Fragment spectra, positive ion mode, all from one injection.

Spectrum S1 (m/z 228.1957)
peak_list = {67.056: 24, 79.054: (11, "C6H7+"), 81.071: (54, "C6H9+"), 82.074: 6, 83.087: (14, "C6H11+"), 85.064: (5, "C5H9O+"), 91.055: (14, "C7H7+"), 93.071: (15, "C7H9+"), 95.086: (100, "C7H11+"), 96.085: 6, 105.073: 12, 107.087: (10, "C8H11+"), 109.065: (6, "C7H9O+"), 109.101: (32, "C8H13+"), 110.105: 6, 119.087: (7, "C9H11+"), 121.102: (5, "C9H13+"), 123.114: 7, 131.004: 7, 132.964: 7, 147.115: 6, 175.150: (7, "C13H19+")}
ID: The ion is C13H26NO2+. Retention 300 s.

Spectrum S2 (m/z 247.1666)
peak_list = {100.971: 8, 107.060: (11, "C6H7N2+"), 116.966: 12, 121.101: 6, 124.086: (100, "C6H10N3+"), 125.090: 8, 134.978: 6, 148.086: 23, 152.990: 8, 165.113: (13, "C8H13N4+"), 171.004: 6, 191.044: 8, 194.132: 8, 197.118: 5, 212.144: 12, 221.149: 9, 243.113: 5}
ID: The ion is C12H19N6+. Retention 494 s.

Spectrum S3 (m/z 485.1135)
peak_list = {123.041: 17, 137.055: 4, 151.075: (6, "C9H11O2+"), 159.116: 3, 165.090: 5, 177.091: 4, 179.065: 3, 181.083: 5, 193.084: 4, 195.101: 4, 197.079: 4, 209.078: 5, 211.094: 3, 237.109: 12, 253.139: 4, 265.107: 3, 277.181: 3, 301.062: 3, 483.264: 5, 483.302: 6, 483.348: 5, 485.115: (100, "precursor")}
ID: The ion is C23H21F3N2NaO3S+. Another ion of the same compound would help confirm this. Retention 459 s.

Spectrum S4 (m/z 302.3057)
peak_list = {88.076: 8, 106.087: 8, 119.085: 1, 123.081: 2, 131.001: 1, 151.009: 1, 258.279: (2, "C16H36NO+"), 284.297: (14, "C18H38NO+"), 285.297: 3, 302.305: (100, "precursor")}
ID: The ion is C18H40NO2+. Retention 354 s.

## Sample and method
Instrument: maXis
Study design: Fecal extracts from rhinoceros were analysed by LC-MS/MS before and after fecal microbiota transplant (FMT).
Method: maXis C18 UHPLC positive
Run type: blank
Project: SD Zoo - Rhino FMT - Maxis
